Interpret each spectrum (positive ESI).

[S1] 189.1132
strong (>30%): 149.0818 [C7H9N4+ loss of C3H4] 148.0866 [C8H10N3+ loss of C2H3N] 189.1133 [precursor] 107.0606 [C6H7N2+ loss of C4H6N2]
medium (5-30%): 108.0560 [C5H6N3+ loss of C5H7N] 80.0500 [C5H6N+] 124.0869 [C6H10N3+ loss of C4H3N] 122.0714 [C6H8N3+ loss of C4H5N] 173.0817 [C9H9N4+ loss of CH4] 150.0892 [C7H10N4+•] 163.0976 [C8H11N4+ loss of C2H2] 167.0063 147.0661 [C7H7N4+ loss of C3H6] 110.0715 [C5H8N3+ loss of C5H5N] 109.0763 [C6H9N2+ loss of C4H4N2] 81.0451 [C4H5N2+] 111.0794
weak (<5%): 136.0863 [C7H10N3+ loss of C3H3N] 134.0713 [C7H8N3+ loss of C3H5N] 148.9959 132.0556 [C7H6N3+ loss of C3H7N] 104.0087
Interpretation: Ion formula probably C10H13N4+. (p = 0.88). Eluted at 7.2 min.

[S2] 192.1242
strong (>30%): 192.1240 [precursor] 110.0715 [C5H8N3+ loss of C4H6N2] 151.0975 [C7H11N4+ loss of C2H3N] 149.0819 [C7H9N4+ loss of C2H5N] 109.0762 [C6H9N2+ loss of C3H5N3] 150.1042 135.0440
medium (5-30%): 136.0867 [C7H10N3+ loss of C2H4N2] 175.0977 [C9H11N4+ loss of NH3] 112.0872 [C5H10N3+ loss of C4H4N2] 134.0712 [C7H8N3+ loss of C2H6N2] 111.0798 111.0918 [C6H11N2+ loss of C3H3N3] 124.0868 [C6H10N3+ loss of C3H4N2] 133.0773 95.0608 [C5H7N2+ loss of C4H7N3] 97.0763 [C5H9N2+ loss of C4H5N3] 83.0608 [C4H7N2+] 122.0713 [C6H8N3+ loss of C3H6N2] 177.1128 152.1067 85.0765 [C4H9N2+]
Interpretation: Composition C9H14N5+; not identified further. (p = 0.96). Eluted at 7.2 min.

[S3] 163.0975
strong (>30%): 163.0975 [precursor] 122.0714 [C6H8N3+ loss of C2H3N] 81.0452 [C4H5N2+ loss of C4H6N2] 136.0868 [C7H10N3+ loss of HCN] 123.0791 82.0530
medium (5-30%): 105.0337 83.0608 [C4H7N2+ loss of C4H4N2] 95.0607 [C5H7N2+ loss of C3H4N2] 97.0763 [C5H9N2+ loss of C3H2N2] 140.0816 124.0869 [C6H10N3+ loss of C2HN] 148.0866 121.0762 [C7H9N2+ loss of CH2N2] 123.0667 121.0636 107.0606 [C6H7N2+ loss of C2H4N2] 120.0557 [C6H6N3+ loss of C2H5N] 123.0914
weak (<5%): 80.0373 146.0711 [C8H8N3+ loss of NH3] 98.0717 [C4H8N3+ loss of C4H3N]
Interpretation: Composition C8H11N4+; not identified further. (p = 1.00). Eluted at 7.2 min.

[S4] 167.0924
strong (>30%): 125.0822 [C5H9N4+ loss of C2H2O]
medium (5-30%): 124.0870 [C6H10N3+ loss of HNCO] 167.0921 [precursor] 150.1023 109.0762 [C6H9N2+ loss of CH2N2O] 126.0856
weak (<5%): 111.0919 [C6H11N2+ loss of CN2O] 126.1023
Interpretation: Likely formula C7H10N4O ([M+H]+, ion C7H11N4O+). (p = 0.95). Eluted at 7.3 min.
Candidates for C7H10N4O [M+H]+, with the chance of each: CC(=O)Nc1nc(C)nc(C)n1 (in silico) 0.06; CC(=O)Nc1nnc(C)c(C)n1 (in silico) 0.05; N-[6-(methylamino)pyrimidin-4-yl]acetamide, CNc1cc(NC(C)=O)ncn1 0.04; none of these 0.85

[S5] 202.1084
strong (>30%): 161.0819 [C8H9N4+ loss of C2H3N]
medium (5-30%): 202.1085 [precursor] 120.0557 [C6H6N3+ loss of C4H6N2] 179.0924 162.0885 93.0451 [C5H5N2+] 134.0711 [C7H8N3+ loss of C3H4N2]
weak (<5%): 121.0642 79.0295 [C4H3N2+] 163.0979 [C8H11N4+ loss of C2HN] 135.0661 122.0714 136.0867 95.0605 175.0977
Interpretation: Composition C10H12N5+; not identified further. (p = 0.99). Eluted at 7.3 min.

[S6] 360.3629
strong (>30%): 360.3619 [precursor] 119.0857 [C9H11+] 91.0546 [C7H7+]
medium (5-30%): 268.2992 [C18H38N+ loss of C7H8] 163.0776
weak (<5%): 120.0901 269.3075 240.2709 105.0350 107.9679
Interpretation: Composition C25H46N+; not identified further. (p = 0.99). Eluted at 7.4 min.

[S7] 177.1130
strong (>30%): 137.0820 [C6H9N4+ loss of C3H4] 135.0789 [C7H9N3+•] 136.0873 [C7H10N3+ loss of C2H3N] 177.1132 [precursor] 95.0608 [C5H7N2+ loss of C4H6N2] 134.0711 [C7H8N3+ loss of C2H5N] 110.0715 [C5H8N3+ loss of C4H5N]
medium (5-30%): 82.0530 161.0818 [C8H9N4+ loss of CH4] 122.0714 [C6H8N3+ loss of C3H5N] 120.0558 [C6H6N3+ loss of C3H7N] 135.0665 [C6H7N4+ loss of C3H6] 109.0765 [C6H9N2+ loss of C3H4N2] 94.0530 [C5H6N2+•] 97.0764 [C5H9N2+ loss of C4H4N2] 119.0493 96.0560 [C4H6N3+ loss of C5H7N] 150.1024 [C8H12N3+ loss of HCN] 83.0604 [C4H7N2+ loss of C5H6N2] 111.0918 [C6H11N2+ loss of C3H2N2] 138.1024 [C7H12N3+ loss of C2HN] 81.0452 [C4H5N2+ loss of C5H8N2]
Interpretation: Composition C9H13N4+; not identified further. (p = 0.99). Eluted at 7.5 min.

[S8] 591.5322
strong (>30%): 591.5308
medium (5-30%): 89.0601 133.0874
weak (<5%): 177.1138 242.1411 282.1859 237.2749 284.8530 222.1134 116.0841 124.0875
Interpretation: Unknown. Eluted at 7.7 min.

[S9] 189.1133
strong (>30%): 189.1133 [precursor] 148.0867 [C8H10N3+ loss of C2H3N] 107.0606 [C6H7N2+ loss of C4H6N2]
medium (5-30%): 149.0909
weak (<5%): 108.0639 121.9731
Interpretation: Composition C10H13N4+; not identified further. (p = 0.99). Eluted at 7.8 min.

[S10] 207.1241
strong (>30%): 165.1134 [C8H13N4+ loss of C2H2O] 115.9643 148.0868 [C8H10N3+ loss of C2H5NO] 124.0870 [C6H10N3+ loss of C4H5NO] 207.1238 [precursor] 117.9597 133.9746 166.0974 [C8H12N3O+ loss of C2H3N]
medium (5-30%): 83.0609 [C4H7N2+] 149.0709 [C8H9N2O+ loss of C2H6N2] 184.0014 135.9701 107.0607 [C6H7N2+] 80.9484 166.1164 125.0709 [C6H9N2O+ loss of C4H6N2] 165.9908 185.9969
weak (<5%): 84.9603 116.9729 125.0905 149.0899
Interpretation: Composition C10H15N4O+; not identified further. (p = 0.95). Eluted at 7.8 min.

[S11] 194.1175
strong (>30%): 194.1173 [precursor] 135.0440 [C8H7O2+ loss of C3H9N]
medium (5-30%): 170.9728 136.0474
weak (<5%): 89.0601 141.9702 107.0494 [C7H7O+ loss of C4H9NO] 142.9781 172.9524 188.9241 109.9589 82.9338 149.9612
Interpretation: Composition C11H16NO2+; not identified further. (p = 0.99). Eluted at 8.6 min.

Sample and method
Listed for the study as a whole: Homo sapiens, environmental samples
Mass spectrometer: Orbitrap (Q-Exactive)
Study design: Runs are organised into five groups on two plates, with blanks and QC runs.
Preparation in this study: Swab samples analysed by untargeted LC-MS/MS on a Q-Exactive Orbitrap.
Material: swab
